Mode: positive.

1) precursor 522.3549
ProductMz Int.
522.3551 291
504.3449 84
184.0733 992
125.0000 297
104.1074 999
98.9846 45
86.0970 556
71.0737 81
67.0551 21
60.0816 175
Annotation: LPC 18:1, C26H52NO7P, [M+H]+; lysophosphatidylcholine by its class-specific fragments. The chain is known only by its carbons and double bonds. Collision energy 27.5.
Peak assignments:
60.0816: C3H10N+
86.0970: C5H12N+
98.9846: H4O4P+
104.1074: C5H14NO+
125.0000: C2H6O4P+
184.0733: C5H15NO4P+
504.3449: C26H51NO6P+ (loss of H2O)
522.3551: C26H53NO7P+ precursor

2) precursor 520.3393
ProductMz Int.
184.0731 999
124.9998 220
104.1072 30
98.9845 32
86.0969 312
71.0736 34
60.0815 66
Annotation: Level 3: LPC 18:2 | C26H50NO7P | [M+H]+. Double-bond position and branching are not determined. Collision energy 27.5.
Peak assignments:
60.0815: C3H10N+
86.0969: C5H12N+
124.9998: C2H6O4P+
184.0731: C5H15NO4P+

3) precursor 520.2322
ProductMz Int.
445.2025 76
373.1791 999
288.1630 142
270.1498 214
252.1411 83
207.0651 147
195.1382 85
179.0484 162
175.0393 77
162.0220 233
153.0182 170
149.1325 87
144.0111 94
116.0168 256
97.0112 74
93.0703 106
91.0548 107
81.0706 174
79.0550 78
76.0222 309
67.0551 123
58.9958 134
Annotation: Likely formula C22H37N3O9S ([M+H]+, ion C22H38N3O9S+). Likely class: Carboxylic acids and derivatives. Collision energy 27.5.
Peak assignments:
58.9958: C2H3S+
67.0551: C5H7+
76.0222: C2H6NS+
79.0550: C6H7+
81.0706: C6H9+
91.0548: C7H7+
93.0703: C7H9+
97.0112: C5H5S+
116.0168: C4H6NOS+
144.0111: C5H6NO2S+
149.1325: C11H17+
153.0182: C7H5O4+
162.0220: C5H8NO3S+
175.0393: C10H7O3+
195.1382: C12H19O2+
207.0651: C11H11O4+
252.1411: C14H22NOS+
270.1498: C17H20NO2+
288.1630: C14H26NO3S+
373.1791: C17H29N2O5S+ (loss of C5H9NO4)

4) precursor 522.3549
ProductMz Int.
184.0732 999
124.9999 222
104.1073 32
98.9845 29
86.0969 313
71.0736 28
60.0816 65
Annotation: LPC 18:1, C26H52NO7P, [M+H]+; lysophosphatidylcholine by its class-specific fragments. Double-bond position and branching are not determined. Collision energy 27.5.
Peak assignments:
60.0816: C3H10N+
86.0969: C5H12N+
124.9999: C2H6O4P+
184.0732: C5H15NO4P+

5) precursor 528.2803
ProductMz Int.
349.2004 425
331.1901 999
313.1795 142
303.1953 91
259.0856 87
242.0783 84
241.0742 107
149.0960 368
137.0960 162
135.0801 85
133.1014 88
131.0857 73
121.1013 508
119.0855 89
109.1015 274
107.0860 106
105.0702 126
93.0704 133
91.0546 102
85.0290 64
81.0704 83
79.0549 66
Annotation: Likely formula C26H38O10 ([M+NH4]+, ion C26H42NO10+). Collision energy 27.5.
Peak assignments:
79.0549: C6H7+
81.0704: C6H9+
85.0290: C4H5O2+
91.0546: C7H7+
93.0704: C7H9+
105.0702: C8H9+
107.0860: C8H11+
109.1015: C8H13+
119.0855: C9H11+
121.1013: C9H13+
131.0857: C10H11+
133.1014: C10H13+
135.0801: C9H11O+
137.0960: C9H13O+
149.0960: C10H13O+
241.0742: C14H11NO3+•
303.1953: C19H27O3+
331.1901: C20H27O4+ (loss of C6H15NO6)
349.2004: C20H29O5+ (loss of C6H13NO5)

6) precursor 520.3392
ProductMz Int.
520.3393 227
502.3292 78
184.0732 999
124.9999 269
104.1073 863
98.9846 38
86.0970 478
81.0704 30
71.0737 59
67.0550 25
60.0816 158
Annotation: [M+H]+ of LPC 18:2, C26H50NO7P (rule-based lipid annotation). The chain is known only by its carbons and double bonds. Collision energy 27.5.
Peak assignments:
60.0816: C3H10N+
86.0970: C5H12N+
104.1073: C5H14NO+
124.9999: C2H6O4P+
184.0732: C5H15NO4P+
502.3292: C26H49NO6P+ (loss of H2O)
520.3393: C26H51NO7P+ precursor

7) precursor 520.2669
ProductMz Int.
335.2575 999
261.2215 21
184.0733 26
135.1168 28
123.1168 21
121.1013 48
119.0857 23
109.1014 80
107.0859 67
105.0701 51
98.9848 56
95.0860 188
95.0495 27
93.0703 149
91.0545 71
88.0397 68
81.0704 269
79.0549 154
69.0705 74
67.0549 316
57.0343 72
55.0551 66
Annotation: Ion formula C24H43NO9P+; adduct and structure open. Collision energy 27.5.
Peak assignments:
55.0551: C4H7+
57.0343: C3H5O+
67.0549: C5H7+
69.0705: C5H9+
79.0549: C6H7+
81.0704: C6H9+
88.0397: C3H6NO2+
91.0545: C7H7+
93.0703: C7H9+
95.0860: C7H11+
98.9848: H4O4P+
105.0701: C8H9+
107.0859: C8H11+
109.1014: C8H13+
121.1013: C9H13+
335.2575: C21H35O3+ (loss of C3H8NO6P)

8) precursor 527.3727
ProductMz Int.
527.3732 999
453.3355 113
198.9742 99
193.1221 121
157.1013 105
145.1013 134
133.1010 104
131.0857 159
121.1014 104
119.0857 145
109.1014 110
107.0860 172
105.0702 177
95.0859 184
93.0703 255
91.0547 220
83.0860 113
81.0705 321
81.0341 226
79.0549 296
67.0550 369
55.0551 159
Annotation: Ion formula C33H51O5+; adduct and structure open. Collision energy 27.5.
Peak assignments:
55.0551: C4H7+
67.0550: C5H7+
79.0549: C6H7+
81.0341: C5H5O+
81.0705: C6H9+
83.0860: C6H11+
91.0547: C7H7+
93.0703: C7H9+
95.0859: C7H11+
105.0702: C8H9+
107.0860: C8H11+
109.1014: C8H13+
119.0857: C9H11+
121.1014: C9H13+
131.0857: C10H11+
133.1010: C10H13+
145.1013: C11H13+
157.1013: C12H13+
193.1221: C12H17O2+
453.3355: C30H45O3+ (loss of C3H6O2)
527.3732: C33H51O5+ precursor

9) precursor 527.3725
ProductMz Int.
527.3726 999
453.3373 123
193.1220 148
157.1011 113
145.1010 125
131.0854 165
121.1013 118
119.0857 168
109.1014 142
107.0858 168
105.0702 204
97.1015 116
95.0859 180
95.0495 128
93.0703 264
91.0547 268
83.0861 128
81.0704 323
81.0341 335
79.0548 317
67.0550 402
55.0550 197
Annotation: Ion formula C33H51O5+; adduct and structure open. Collision energy 27.5.
Peak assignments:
55.0550: C4H7+
67.0550: C5H7+
79.0548: C6H7+
81.0341: C5H5O+
81.0704: C6H9+
83.0861: C6H11+
91.0547: C7H7+
93.0703: C7H9+
95.0495: C6H7O+
95.0859: C7H11+
97.1015: C7H13+
105.0702: C8H9+
107.0858: C8H11+
109.1014: C8H13+
119.0857: C9H11+
121.1013: C9H13+
131.0854: C10H11+
145.1010: C11H13+
157.1011: C12H13+
193.1220: C12H17O2+
453.3373: C30H45O3+ (loss of C3H6O2)
527.3726: C33H51O5+ precursor

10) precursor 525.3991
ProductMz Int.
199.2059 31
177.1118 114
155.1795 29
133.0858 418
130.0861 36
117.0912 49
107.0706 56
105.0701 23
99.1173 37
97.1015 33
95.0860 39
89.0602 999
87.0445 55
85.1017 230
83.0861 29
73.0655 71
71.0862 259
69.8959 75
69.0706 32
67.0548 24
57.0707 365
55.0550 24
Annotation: Ion formula C27H57O9+; adduct and structure open. Collision energy 27.5.
Peak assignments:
57.0707: C4H9+
71.0862: C5H11+
73.0655: C4H9O+
85.1017: C6H13+
87.0445: C4H7O2+
89.0602: C4H9O2+
107.0706: C4H11O3+
117.0912: C6H13O2+
133.0858: C6H13O3+
177.1118: C8H17O4+

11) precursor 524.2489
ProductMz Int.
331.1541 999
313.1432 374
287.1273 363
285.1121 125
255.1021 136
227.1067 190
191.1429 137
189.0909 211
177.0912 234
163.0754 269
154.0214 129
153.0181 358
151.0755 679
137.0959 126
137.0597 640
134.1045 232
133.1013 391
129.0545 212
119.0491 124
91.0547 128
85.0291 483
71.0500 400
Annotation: Tentative: Icariside E4 (C26H34O10, [M+NH4]+), COc1cc(C2Oc3c(OC)cc(CCCO)cc3C2CO)ccc1OC1OC(C)C(O)C(O)C1O, or a close isomer. Collision energy 27.5.
Peak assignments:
71.0500: C4H7O+
85.0291: C4H5O2+
91.0547: C7H7+
119.0491: C8H7O+
129.0545: C6H9O3+
137.0597: C8H9O2+
151.0755: C9H11O2+
163.0754: C10H11O2+
177.0912: C11H13O2+
189.0909: C12H13O2+
227.1067: C15H15O2+
255.1021: C16H15O3+
285.1121: C17H17O4+
287.1273: C17H19O4+
313.1432: C19H21O4+
331.1541: C19H23O5+ (loss of C7H15NO5)

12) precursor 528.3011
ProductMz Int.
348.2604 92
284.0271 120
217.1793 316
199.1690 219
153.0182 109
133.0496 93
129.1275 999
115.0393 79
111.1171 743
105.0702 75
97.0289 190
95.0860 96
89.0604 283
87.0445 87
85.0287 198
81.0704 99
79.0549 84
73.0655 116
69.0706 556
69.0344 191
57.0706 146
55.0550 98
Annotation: Likely formula C23H42O12 ([M+NH4]+, ion C23H46NO12+). Collision energy 27.5.
Peak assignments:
55.0550: C4H7+
57.0706: C4H9+
69.0344: C4H5O+
69.0706: C5H9+
73.0655: C4H9O+
79.0549: C6H7+
81.0704: C6H9+
85.0287: C4H5O2+
87.0445: C4H7O2+
89.0604: C4H9O2+
95.0860: C7H11+
97.0289: C5H5O2+
105.0702: C8H9+
111.1171: C8H15+
115.0393: C5H7O3+
129.1275: C8H17O+
133.0496: C5H9O4+
153.0182: C7H5O4+
199.1690: C12H23O2+
217.1793: C12H25O3+
